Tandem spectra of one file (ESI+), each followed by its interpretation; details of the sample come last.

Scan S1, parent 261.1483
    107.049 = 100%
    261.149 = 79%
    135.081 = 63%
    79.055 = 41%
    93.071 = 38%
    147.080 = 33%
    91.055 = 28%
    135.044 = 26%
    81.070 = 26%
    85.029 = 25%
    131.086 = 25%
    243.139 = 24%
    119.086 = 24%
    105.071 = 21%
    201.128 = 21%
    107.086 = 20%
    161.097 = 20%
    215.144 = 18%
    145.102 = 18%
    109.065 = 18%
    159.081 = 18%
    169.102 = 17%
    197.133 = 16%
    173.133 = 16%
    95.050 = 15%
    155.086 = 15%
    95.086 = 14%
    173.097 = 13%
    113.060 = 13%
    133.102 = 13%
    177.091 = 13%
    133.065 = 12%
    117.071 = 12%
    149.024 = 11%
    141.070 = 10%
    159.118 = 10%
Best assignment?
Ion formula C16H21O3+; adduct and structure open. (p = 1.00). tR 8.2 min.

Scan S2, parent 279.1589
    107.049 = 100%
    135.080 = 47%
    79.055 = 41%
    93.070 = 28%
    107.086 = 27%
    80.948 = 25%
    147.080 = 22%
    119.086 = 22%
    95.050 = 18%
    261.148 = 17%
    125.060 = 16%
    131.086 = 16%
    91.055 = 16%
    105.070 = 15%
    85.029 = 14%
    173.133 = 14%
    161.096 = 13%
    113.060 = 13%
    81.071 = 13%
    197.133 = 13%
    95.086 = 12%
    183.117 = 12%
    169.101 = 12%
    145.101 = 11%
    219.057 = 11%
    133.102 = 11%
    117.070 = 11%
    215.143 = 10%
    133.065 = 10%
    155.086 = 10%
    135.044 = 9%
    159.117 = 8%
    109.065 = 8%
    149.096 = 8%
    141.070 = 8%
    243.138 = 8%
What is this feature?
Likely formula C16H22O4 ([M+H]+, ion C16H23O4+). (p = 0.73). tR 8.2 min.

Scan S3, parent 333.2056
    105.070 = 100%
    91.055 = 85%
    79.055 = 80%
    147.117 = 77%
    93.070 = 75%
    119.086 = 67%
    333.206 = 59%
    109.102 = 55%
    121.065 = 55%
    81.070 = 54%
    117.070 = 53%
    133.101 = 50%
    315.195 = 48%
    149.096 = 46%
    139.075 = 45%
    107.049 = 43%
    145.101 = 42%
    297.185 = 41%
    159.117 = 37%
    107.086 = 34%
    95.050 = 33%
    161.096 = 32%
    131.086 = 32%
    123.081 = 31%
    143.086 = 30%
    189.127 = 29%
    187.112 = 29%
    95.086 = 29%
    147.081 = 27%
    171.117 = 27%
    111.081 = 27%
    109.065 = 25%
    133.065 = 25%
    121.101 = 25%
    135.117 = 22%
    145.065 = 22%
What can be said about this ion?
Ion formula C20H29O4+; adduct and structure open. (p = 1.00). tR 8.3 min.

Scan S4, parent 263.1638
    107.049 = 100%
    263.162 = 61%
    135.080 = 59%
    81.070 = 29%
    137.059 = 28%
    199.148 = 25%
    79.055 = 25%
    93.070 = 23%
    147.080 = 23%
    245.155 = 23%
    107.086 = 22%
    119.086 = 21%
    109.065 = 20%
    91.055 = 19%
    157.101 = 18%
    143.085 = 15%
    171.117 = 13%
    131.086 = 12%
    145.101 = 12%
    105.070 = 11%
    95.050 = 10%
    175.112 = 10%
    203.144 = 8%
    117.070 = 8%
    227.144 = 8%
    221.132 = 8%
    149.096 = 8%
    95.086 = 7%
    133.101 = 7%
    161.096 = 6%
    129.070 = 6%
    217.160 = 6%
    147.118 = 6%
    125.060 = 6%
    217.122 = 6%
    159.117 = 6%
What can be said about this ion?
No annotation. tR 8.5 min.

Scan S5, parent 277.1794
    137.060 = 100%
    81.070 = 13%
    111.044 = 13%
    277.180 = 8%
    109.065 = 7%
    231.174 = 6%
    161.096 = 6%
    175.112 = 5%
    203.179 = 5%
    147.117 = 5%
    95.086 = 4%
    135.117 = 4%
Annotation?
Ion formula C17H25O3+; adduct and structure open. (p = 1.00). tR 8.5 min.

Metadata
Source given for the study: environmental samples
Acquired on: Q Exactive
Preparation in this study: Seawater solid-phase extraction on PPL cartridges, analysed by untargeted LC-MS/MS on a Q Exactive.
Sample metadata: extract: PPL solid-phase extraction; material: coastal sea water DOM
Dataset: Coastla Survey from Algoa Bay South Africa
MassIVE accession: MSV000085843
